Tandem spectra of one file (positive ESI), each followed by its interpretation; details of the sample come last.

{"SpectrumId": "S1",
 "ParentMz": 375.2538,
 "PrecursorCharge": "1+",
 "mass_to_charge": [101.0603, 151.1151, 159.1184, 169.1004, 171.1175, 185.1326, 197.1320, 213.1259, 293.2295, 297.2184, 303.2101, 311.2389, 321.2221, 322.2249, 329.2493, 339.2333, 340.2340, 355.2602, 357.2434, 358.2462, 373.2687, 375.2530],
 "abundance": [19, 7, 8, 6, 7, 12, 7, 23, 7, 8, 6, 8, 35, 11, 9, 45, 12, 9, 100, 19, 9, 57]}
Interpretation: Composition C23H35O4+; not identified further. It comes off at 232 s.
Annotated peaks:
- 375.2530 = C23H35O4+ precursor
- 357.2434 = C23H33O3+ (H2O lost)
- 339.2333 = C23H31O2+ (2 H2O lost)
- 329.2493 = C22H33O2+ (CH2O2 lost)
- 321.2221 = C23H29O+ (3 H2O lost)
- 311.2389 = C22H31O+ (CH2O2 + H2O lost)
- 303.2101 = C23H27+ (H8O4 lost)
- 213.1259 = C15H17O+
- 197.1320 = C15H17+
- 185.1326 = C14H17+
- 171.1175 = C13H15+
- 169.1004 = C13H13+
- 101.0603 = C5H9O2+

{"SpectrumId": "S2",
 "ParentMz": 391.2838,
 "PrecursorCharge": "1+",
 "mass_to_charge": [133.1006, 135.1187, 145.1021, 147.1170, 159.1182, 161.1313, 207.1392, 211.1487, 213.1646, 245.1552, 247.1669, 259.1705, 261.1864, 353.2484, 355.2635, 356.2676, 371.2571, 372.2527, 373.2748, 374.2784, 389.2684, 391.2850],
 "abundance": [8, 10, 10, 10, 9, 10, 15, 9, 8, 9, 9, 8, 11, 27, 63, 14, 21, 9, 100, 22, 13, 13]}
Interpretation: Composition C24H39O4+; not identified further. It comes off at 271 s.
Annotated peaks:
- 391.2850 = C24H39O4+ precursor
- 373.2748 = C24H37O3+ (H2O lost)
- 355.2635 = C24H35O2+ (2 H2O lost)
- 261.1864 = C17H25O2+
- 259.1705 = C17H23O2+
- 245.1552 = C16H21O2+
- 213.1646 = C16H21+
- 211.1487 = C16H19+
- 207.1392 = C13H19O2+
- 161.1313 = C12H17+
- 147.1170 = C11H15+
- 145.1021 = C11H13+
- 133.1006 = C10H13+

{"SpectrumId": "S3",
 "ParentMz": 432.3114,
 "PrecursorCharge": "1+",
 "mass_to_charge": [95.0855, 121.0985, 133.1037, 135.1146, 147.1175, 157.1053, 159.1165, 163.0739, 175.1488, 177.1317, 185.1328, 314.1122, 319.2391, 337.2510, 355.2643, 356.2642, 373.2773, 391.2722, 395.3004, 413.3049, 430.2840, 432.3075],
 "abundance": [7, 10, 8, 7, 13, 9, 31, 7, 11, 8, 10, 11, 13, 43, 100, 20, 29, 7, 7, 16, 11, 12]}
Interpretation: Composition C26H42NO4+; not identified further. It comes off at 276 s.
Annotated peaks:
- 432.3075 = C26H42NO4+ precursor
- 355.2643 = C24H35O2+ (C2H7NO2 lost)
- 337.2510 = C24H33O+ (C2H9NO3 lost)
- 185.1328 = C14H17+
- 175.1488 = C13H19+
- 159.1165 = C12H15+
- 147.1175 = C11H15+
- 95.0855 = C7H11+

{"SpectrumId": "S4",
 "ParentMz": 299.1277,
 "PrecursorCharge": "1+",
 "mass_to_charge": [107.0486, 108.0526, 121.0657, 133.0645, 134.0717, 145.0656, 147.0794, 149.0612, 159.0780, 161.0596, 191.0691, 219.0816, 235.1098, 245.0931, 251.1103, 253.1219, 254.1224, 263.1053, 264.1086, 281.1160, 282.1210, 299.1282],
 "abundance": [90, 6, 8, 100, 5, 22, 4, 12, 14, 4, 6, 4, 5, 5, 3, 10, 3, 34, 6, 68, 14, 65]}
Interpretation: Neutral formula C18H18O4 ([M+H]+); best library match Enterolactone, SMILES O=C1OCC(Cc2cccc(O)c2)C1Cc1cccc(O)c1. It comes off at 247 s.
Annotated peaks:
- 299.1282 = C18H19O4+ precursor
- 281.1160 = C18H17O3+ (H2O lost)
- 263.1053 = C18H15O2+ (2 H2O lost)
- 253.1219 = C17H17O2+ (CH2O2 lost)
- 235.1098 = C17H15O+ (CH2O2 + H2O lost)
- 145.0656 = C10H9O+
- 133.0645 = C9H9O+
- 121.0657 = C8H9O+
- 107.0486 = C7H7O+ from *Cc1cccc(O)c1

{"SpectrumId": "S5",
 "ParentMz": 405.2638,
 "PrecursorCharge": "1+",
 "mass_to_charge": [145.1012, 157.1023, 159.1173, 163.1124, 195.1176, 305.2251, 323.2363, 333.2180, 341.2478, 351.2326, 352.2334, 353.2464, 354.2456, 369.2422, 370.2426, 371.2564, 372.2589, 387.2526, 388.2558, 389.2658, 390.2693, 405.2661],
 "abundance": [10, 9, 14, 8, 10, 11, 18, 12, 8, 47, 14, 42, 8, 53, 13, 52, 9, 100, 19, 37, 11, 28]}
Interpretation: Composition C24H37O5+; not identified further. It comes off at 267 s.
Annotated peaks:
- 405.2661 = C24H37O5+ precursor
- 387.2526 = C24H35O4+ (H2O lost)
- 369.2422 = C24H33O3+ (2 H2O lost)
- 351.2326 = C24H31O2+ (3 H2O lost)
- 341.2478 = C23H33O2+ (CH2O2 + H2O lost)
- 323.2363 = C23H31O+ (CH6O4 lost)
- 305.2251 = C23H29+
- 195.1176 = C15H15+
- 163.1124 = C11H15O+
- 159.1173 = C12H15+
- 157.1023 = C12H13+
- 145.1012 = C11H13+

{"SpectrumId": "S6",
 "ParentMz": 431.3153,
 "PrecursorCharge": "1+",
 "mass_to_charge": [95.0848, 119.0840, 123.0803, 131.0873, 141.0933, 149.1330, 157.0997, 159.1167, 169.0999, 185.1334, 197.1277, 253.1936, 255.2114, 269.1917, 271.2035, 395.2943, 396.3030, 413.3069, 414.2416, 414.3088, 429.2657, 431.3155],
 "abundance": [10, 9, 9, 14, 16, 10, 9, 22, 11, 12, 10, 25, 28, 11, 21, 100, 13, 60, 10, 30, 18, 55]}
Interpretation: Composition C27H43O4+; not identified further. It comes off at 250 s.
Annotated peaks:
- 431.3155 = C27H43O4+ precursor
- 413.3069 = C27H41O3+ (H2O lost)
- 395.2943 = C27H39O2+ (2 H2O lost)
- 271.2035 = C19H27O+
- 269.1917 = C19H25O+
- 255.2114 = C19H27+
- 253.1936 = C19H25+
- 185.1334 = C14H17+
- 169.0999 = C13H13+
- 159.1167 = C12H15+
- 149.1330 = C11H17+
- 123.0803 = C8H11O+
- 95.0848 = C7H11+

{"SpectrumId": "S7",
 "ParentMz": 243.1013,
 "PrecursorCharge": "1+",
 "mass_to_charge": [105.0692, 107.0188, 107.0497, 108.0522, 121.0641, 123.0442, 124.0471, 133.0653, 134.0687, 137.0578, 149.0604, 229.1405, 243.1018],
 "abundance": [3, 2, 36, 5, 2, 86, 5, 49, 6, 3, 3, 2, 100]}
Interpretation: [M+H]+ of Equol (C15H14O3); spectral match. Oc1ccc(C2COc3cc(O)ccc3C2)cc1. It comes off at 239 s.
Annotated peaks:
- 243.1018 = C15H15O3+ precursor
- 149.0604 = C9H9O2+ from *C1COc2cc(O)ccc2C1
- 133.0653 = C9H9O+
- 123.0442 = C7H7O2+
- 121.0641 = C8H9O+
- 107.0497 = C7H7O+ hydroxybenzyl
- 105.0692 = C8H9+

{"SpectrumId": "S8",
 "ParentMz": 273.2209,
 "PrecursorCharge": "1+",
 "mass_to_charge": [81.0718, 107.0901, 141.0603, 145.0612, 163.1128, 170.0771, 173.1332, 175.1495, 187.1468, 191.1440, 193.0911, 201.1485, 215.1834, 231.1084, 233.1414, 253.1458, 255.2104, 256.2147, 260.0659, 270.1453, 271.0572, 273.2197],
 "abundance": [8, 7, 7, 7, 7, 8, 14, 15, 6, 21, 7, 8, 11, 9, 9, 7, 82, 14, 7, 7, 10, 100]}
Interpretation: Composition C19H29O+; not identified further. It comes off at 240 s.
Annotated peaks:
- 273.2197 = C19H29O+ precursor
- 255.2104 = C19H27+ (H2O lost)
- 191.1440 = C13H19O+ (C6H10 lost)
- 187.1468 = C14H19+ (C5H10O lost)
- 175.1495 = C13H19+ (C6H10O lost)
- 173.1332 = C13H17+
- 163.1128 = C11H15O+

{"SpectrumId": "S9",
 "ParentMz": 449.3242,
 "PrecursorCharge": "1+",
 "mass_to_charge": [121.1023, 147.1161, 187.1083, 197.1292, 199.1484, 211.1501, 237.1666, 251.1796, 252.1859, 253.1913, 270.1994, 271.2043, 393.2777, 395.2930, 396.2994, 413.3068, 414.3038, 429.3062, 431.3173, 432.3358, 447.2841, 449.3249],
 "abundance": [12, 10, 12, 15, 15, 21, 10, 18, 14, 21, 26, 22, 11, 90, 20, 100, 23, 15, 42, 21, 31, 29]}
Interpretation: Composition C27H45O5+; not identified further. It comes off at 253 s.
Annotated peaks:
- 449.3249 = C27H45O5+ precursor
- 431.3173 = C27H43O4+ (H2O lost)
- 413.3068 = C27H41O3+ (2 H2O lost)
- 395.2930 = C27H39O2+ (3 H2O lost)
- 271.2043 = C19H27O+
- 199.1484 = C15H19+
- 147.1161 = C11H15+
- 121.1023 = C9H13+

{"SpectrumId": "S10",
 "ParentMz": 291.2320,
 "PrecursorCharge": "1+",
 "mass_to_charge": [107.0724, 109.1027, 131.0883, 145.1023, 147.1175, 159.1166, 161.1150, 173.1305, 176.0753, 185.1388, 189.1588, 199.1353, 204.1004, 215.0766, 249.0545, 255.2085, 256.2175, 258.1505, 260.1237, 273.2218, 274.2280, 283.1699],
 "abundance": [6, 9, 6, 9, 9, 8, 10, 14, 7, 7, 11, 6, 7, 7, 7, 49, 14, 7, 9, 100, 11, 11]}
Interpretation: Composition C19H31O2+; not identified further. It comes off at 240 s.
Annotated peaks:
- 273.2218 = C19H29O+ (H2O lost)
- 159.1166 = C12H15+
- 147.1175 = C11H15+
- 145.1023 = C11H13+

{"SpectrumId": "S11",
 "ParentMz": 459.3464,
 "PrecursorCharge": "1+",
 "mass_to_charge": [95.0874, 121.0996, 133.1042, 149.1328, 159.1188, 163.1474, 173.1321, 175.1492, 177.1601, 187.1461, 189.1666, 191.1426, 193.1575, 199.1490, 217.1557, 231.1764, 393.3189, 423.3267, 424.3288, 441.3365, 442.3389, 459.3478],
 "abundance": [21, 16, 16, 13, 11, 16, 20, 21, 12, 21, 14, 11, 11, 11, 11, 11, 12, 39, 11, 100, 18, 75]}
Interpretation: Composition C29H47O4+; not identified further. It comes off at 269 s.
Possible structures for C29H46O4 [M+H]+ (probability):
- Platanic acid, CC(=O)C1CCC2(C(=O)O)CCC3(C)C(CCC4C5(C)CCC(O)C(C)(C)C5CCC43C)C12: 18%
- something else: 82%
Annotated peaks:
- 459.3478 = C29H47O4+ precursor
- 441.3365 = C29H45O3+ (H2O lost)
- 423.3267 = C29H43O2+ (2 H2O lost)
- 199.1490 = C15H19+
- 193.1575 = C13H21O+
- 191.1426 = C13H19O+
- 175.1492 = C13H19+
- 173.1321 = C13H17+
- 163.1474 = C12H19+
- 149.1328 = C11H17+

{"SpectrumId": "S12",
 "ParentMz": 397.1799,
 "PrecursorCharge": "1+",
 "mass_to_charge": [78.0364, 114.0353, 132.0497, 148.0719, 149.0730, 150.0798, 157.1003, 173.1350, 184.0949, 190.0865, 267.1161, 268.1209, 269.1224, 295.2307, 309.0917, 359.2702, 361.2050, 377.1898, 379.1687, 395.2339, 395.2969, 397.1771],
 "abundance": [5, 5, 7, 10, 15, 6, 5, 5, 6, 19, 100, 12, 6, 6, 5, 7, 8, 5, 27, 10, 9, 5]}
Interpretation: Likely formula C19H28N2O5S ([M+H]+, ion C19H29N2O5S+). It comes off at 221 s.
Possible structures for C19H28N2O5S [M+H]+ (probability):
- CC(C)(CO)C(O)C(=O)NCCC(=O)NCCSC(=O)Cc1ccccc1 (in silico): 22%
- something else: 78%
Annotated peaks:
- 397.1771 = C19H29N2O5S+ precursor
- 379.1687 = C19H27N2O4S+ (H2O lost)
- 309.0917 = C14H17N2O4S+ (C5H12O lost)
- 267.1161 = C13H19N2O2S+
- 190.0865 = C11H12NO2+
- 173.1350 = C10H21S+
- 157.1003 = C12H13+
- 149.0730 = C5H13N2OS+
- 78.0364 = C2H8NS+

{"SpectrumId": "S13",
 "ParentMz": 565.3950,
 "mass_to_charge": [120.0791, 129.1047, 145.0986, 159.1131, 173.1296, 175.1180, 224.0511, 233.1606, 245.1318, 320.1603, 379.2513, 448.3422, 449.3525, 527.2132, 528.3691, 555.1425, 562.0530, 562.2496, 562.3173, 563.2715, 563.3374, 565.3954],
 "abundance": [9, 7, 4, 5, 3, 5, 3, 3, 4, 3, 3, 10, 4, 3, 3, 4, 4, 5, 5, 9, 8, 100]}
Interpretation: Not annotated. It comes off at 208 s.

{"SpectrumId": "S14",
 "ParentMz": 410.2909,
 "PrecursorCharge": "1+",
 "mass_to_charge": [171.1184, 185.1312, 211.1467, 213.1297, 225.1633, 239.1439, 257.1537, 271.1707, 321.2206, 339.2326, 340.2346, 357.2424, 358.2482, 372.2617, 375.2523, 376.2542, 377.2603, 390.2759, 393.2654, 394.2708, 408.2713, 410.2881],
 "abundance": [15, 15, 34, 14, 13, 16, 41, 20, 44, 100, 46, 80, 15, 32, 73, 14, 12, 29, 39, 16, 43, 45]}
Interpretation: Composition C23H40NO5+; not identified further. It comes off at 258 s.
Annotated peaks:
- 410.2881 = C23H40NO5+ precursor
- 393.2654 = C23H37O5+ (NH3 lost)
- 375.2523 = C23H35O4+ (H2O + NH3 lost)
- 357.2424 = C23H33O3+ (2 H2O + NH3 lost)
- 339.2326 = C23H31O2+ (H9NO3 lost)
- 321.2206 = C23H29O+ (H11NO4 lost)
- 225.1633 = C17H21+
- 211.1467 = C16H19+
- 185.1312 = C14H17+

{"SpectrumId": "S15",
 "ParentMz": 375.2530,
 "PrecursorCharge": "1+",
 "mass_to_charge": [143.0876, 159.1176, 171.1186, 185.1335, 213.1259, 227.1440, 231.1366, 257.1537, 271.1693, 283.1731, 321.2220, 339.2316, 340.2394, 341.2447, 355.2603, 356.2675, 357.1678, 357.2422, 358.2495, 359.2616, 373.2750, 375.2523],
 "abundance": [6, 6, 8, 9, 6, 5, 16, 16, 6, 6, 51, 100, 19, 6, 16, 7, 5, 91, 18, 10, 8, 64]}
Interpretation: Composition C23H35O4+; not identified further. Co-elutes with S14, which gives this ion as a fragment: possibly formed in the source. It comes off at 258 s.
Annotated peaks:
- 375.2523 = C23H35O4+ precursor
- 357.2422 = C23H33O3+ (H2O lost)
- 339.2316 = C23H31O2+ (2 H2O lost)
- 321.2220 = C23H29O+ (3 H2O lost)
- 271.1693 = C18H23O2+
- 257.1537 = C17H21O2+
- 231.1366 = C15H19O2+
- 227.1440 = C16H19O+
- 213.1259 = C15H17O+
- 185.1335 = C14H17+
- 159.1176 = C12H15+

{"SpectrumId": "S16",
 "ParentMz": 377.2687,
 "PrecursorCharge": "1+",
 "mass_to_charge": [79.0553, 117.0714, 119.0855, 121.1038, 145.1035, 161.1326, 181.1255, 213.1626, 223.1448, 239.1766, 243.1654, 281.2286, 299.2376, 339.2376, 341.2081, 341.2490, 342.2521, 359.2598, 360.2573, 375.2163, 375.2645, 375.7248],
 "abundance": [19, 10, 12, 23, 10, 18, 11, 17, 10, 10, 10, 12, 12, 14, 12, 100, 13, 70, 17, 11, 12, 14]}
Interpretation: Composition C23H37O4+; not identified further. It comes off at 251 s.
Annotated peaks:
- 359.2598 = C23H35O3+ (H2O lost)
- 341.2490 = C23H33O2+ (2 H2O lost)
- 299.2376 = C21H31O+ (C2H6O3 lost)
- 281.2286 = C21H29+ (C2H8O4 lost)
- 213.1626 = C16H21+
- 161.1326 = C12H17+
- 119.0855 = C9H11+
- 79.0553 = C6H7+

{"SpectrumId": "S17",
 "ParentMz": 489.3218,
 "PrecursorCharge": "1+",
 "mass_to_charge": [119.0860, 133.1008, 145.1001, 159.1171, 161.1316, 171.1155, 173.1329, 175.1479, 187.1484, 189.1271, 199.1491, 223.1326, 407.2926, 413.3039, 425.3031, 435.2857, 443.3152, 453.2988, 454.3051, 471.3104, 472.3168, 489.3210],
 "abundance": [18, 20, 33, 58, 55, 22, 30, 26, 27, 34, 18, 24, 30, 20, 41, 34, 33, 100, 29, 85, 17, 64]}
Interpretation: Composition C29H45O6+; not identified further. It comes off at 252 s.
Possible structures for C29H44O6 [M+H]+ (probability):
- CC1(C)CCC2(C(=O)O)CCC3=C(CCC4C3(C)CCC3C4(C)CC(O)C(O)C3(C)C(=O)O)C2C1: 12%
- something else: 88%
Annotated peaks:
- 489.3210 = C29H45O6+ precursor
- 471.3104 = C29H43O5+ (H2O lost)
- 453.2988 = C29H41O4+ (2 H2O lost)
- 443.3152 = C28H43O4+ (CH2O2 lost)
- 435.2857 = C29H39O3+ (3 H2O lost)
- 425.3031 = C28H41O3+ (CH2O2 + H2O lost)
- 413.3039 = C27H41O3+ (C2H4O3 lost)
- 407.2926 = C28H39O2+ (CH6O4 lost)
- 223.1326 = C13H19O3+
- 199.1491 = C15H19+
- 189.1271 = C13H17O+
- 187.1484 = C14H19+
- 175.1479 = C13H19+
- 173.1329 = C13H17+
- 171.1155 = C13H15+
- 161.1316 = C12H17+
- 159.1171 = C12H15+
- 145.1001 = C11H13+
- 133.1008 = C10H13+
- 119.0860 = C9H11+

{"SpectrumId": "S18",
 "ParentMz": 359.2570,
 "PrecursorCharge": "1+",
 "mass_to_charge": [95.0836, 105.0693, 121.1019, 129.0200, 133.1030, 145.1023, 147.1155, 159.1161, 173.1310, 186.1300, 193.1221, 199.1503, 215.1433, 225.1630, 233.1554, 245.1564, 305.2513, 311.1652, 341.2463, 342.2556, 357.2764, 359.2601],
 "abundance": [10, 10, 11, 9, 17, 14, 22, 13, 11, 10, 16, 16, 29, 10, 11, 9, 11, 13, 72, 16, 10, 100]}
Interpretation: Composition C23H35O3+; not identified further. It comes off at 238 s.
Annotated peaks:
- 359.2601 = C23H35O3+ precursor
- 341.2463 = C23H33O2+ (H2O lost)
- 233.1554 = C15H21O2+
- 225.1630 = C17H21+
- 215.1433 = C15H19O+
- 193.1221 = C12H17O2+
- 173.1310 = C13H17+
- 159.1161 = C12H15+
- 147.1155 = C11H15+
- 145.1023 = C11H13+
- 121.1019 = C9H13+
- 105.0693 = C8H9+

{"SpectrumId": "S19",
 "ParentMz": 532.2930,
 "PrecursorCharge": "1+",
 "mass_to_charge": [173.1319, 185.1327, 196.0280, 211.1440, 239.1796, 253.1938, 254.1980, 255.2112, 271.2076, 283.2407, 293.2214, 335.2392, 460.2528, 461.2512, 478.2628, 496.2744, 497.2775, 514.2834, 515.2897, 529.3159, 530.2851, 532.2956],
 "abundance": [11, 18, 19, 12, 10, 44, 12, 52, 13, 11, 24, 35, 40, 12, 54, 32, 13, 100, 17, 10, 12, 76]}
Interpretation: Likely formula C26H45NO8S ([M+H]+, ion C26H46NO8S+). It comes off at 225 s.
Annotated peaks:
- 532.2956 = C26H46NO8S+ precursor
- 514.2834 = C26H44NO7S+ (H2O lost)
- 496.2744 = C26H42NO6S+ (2 H2O lost)
- 478.2628 = C26H40NO5S+ (3 H2O lost)
- 460.2528 = C26H38NO4S+ (H8O4 lost)
- 283.2407 = C21H31+
- 255.2112 = C19H27+
- 253.1938 = C19H25+
- 239.1796 = C18H23+
- 196.0280 = C5H10NO5S+
- 185.1327 = C14H17+
- 173.1319 = C13H17+

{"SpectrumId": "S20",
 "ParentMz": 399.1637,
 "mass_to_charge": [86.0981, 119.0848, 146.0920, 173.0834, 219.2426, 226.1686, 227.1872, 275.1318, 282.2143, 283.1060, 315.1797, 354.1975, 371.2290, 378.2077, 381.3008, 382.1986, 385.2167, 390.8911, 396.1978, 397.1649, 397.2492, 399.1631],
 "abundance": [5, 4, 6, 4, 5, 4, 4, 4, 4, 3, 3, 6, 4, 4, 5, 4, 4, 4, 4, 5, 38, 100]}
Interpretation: Unassigned. It comes off at 233 s.

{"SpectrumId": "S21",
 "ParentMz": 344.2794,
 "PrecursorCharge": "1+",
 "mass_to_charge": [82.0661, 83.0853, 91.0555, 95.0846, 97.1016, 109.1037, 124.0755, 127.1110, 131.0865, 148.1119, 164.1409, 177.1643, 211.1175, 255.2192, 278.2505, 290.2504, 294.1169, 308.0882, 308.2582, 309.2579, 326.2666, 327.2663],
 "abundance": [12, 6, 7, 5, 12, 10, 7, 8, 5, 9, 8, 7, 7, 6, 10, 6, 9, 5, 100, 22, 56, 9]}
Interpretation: Composition C19H38NO4+; not identified further. It comes off at 222 s.
Annotated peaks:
- 326.2666 = C19H36NO3+ (H2O lost)
- 308.2582 = C19H34NO2+ (2 H2O lost)
- 177.1643 = C13H21+
- 148.1119 = C10H14N+
- 131.0865 = C10H11+
- 127.1110 = C8H15O+
- 124.0755 = C7H10NO+
- 97.1016 = C7H13+
- 95.0846 = C7H11+
- 91.0555 = C7H7+
- 83.0853 = C6H11+
- 82.0661 = C5H8N+

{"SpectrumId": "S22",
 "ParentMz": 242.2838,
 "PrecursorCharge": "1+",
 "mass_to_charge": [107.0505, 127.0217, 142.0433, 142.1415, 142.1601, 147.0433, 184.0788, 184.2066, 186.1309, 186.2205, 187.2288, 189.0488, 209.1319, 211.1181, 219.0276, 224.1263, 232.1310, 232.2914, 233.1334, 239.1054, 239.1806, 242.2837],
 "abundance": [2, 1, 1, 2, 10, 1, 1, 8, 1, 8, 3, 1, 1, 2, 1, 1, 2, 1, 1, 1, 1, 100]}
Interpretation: Composition C16H36N+; not identified further. Likely class: Organonitrogen compounds. It comes off at 271 s.
Annotated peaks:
- 242.2837 = C16H36N+ precursor
- 186.2205 = C12H28N+ (C4H8 lost)
- 184.2066 = C12H26N+ (C4H10 lost)
- 142.1601 = C9H20N+

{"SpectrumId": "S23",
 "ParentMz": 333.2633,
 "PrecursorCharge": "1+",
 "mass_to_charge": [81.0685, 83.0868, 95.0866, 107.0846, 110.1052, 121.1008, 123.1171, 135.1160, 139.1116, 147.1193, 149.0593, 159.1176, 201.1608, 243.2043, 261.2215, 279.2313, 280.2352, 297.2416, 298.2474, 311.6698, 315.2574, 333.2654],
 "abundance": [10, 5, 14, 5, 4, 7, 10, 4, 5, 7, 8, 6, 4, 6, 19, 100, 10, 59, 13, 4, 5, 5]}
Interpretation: Likely formula C18H36O5 ([M+H]+, ion C18H37O5+). It comes off at 266 s.
Annotated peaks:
- 333.2654 = C18H37O5+ precursor
- 297.2416 = C18H33O3+ (2 H2O lost)
- 279.2313 = C18H31O2+ (3 H2O lost)
- 261.2215 = C18H29O+ (H8O4 lost)
- 159.1176 = C12H15+
- 139.1116 = C9H15O+
- 135.1160 = C10H15+
- 123.1171 = C9H15+
- 121.1008 = C9H13+
- 107.0846 = C8H11+
- 95.0866 = C7H11+
- 83.0868 = C6H11+

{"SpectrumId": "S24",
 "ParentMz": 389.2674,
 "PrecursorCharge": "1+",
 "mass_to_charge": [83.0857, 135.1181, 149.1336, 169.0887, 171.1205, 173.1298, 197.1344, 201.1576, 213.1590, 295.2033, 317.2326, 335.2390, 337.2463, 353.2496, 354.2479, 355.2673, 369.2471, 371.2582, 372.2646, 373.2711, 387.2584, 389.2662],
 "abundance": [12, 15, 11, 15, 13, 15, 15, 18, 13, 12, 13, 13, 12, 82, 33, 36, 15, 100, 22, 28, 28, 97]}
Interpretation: Composition C24H37O4+; not identified further. It comes off at 245 s.
Possible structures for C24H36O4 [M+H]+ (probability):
- 3,12-Diketocholanic acid, CC(CCC(=O)O)C1CCC2C3CCC4CC(=O)CCC4(C)C3CC(=O)C12C: 18%
- 3beta-Hydroxy-11-oxo-5beta-chol-8-en-24-oic Acid, CC(CCC(=O)O)C1CCC2C3=C(C(=O)CC21C)C1(C)CCC(O)CC1CC3: 5%
- 3alpha-Hydroxy-15-oxo-5beta-chol-8-en-24-oic Acid, CC(CCC(=O)O)C1CC(=O)C2C3=C(CCC21C)C1(C)CCC(O)CC1CC3: 4%
- something else: 73%
Annotated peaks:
- 389.2662 = C24H37O4+ precursor
- 371.2582 = C24H35O3+ (H2O lost)
- 353.2496 = C24H33O2+ (2 H2O lost)
- 335.2390 = C24H31O+ (3 H2O lost)
- 295.2033 = C21H27O+ (C3H10O3 lost)
- 149.1336 = C11H17+
- 135.1181 = C10H15+
- 83.0857 = C6H11+

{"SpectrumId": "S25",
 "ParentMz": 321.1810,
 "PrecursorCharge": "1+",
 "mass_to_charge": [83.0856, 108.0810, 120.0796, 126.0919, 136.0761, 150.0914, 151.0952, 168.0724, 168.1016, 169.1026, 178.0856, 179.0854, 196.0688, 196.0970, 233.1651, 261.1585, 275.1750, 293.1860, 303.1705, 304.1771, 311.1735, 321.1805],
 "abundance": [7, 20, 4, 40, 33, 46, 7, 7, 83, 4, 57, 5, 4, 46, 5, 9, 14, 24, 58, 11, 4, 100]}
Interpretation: Likely formula C17H24N2O4 ([M+H]+, ion C17H25N2O4+). It comes off at 203 s.
Annotated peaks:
- 321.1805 = C17H25N2O4+ precursor
- 303.1705 = C17H23N2O3+ (H2O lost)
- 293.1860 = C16H25N2O3+ (CO lost)
- 275.1750 = C16H23N2O2+ (CH2O2 lost)
- 261.1585 = C15H21N2O2+ (C2H4O2 lost)
- 233.1651 = C14H21N2O+ (C3H4O3 lost)
- 196.0970 = C10H14NO3+
- 179.0854 = C14H11+
- 178.0856 = C10H12NO2+
- 168.1016 = C9H14NO2+
- 150.0914 = C9H12NO+
- 136.0761 = C8H10NO+
- 126.0919 = C7H12NO+
- 120.0796 = C8H10N+
- 108.0810 = C7H10N+
- 83.0856 = C6H11+

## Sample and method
Organism: Mus musculus
Mass spectrometer: maXis
Preparation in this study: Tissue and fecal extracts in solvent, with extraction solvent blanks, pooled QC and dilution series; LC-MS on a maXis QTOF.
Treatment: control with PIC
Material: cecum
Project: CalTech murine model autism study
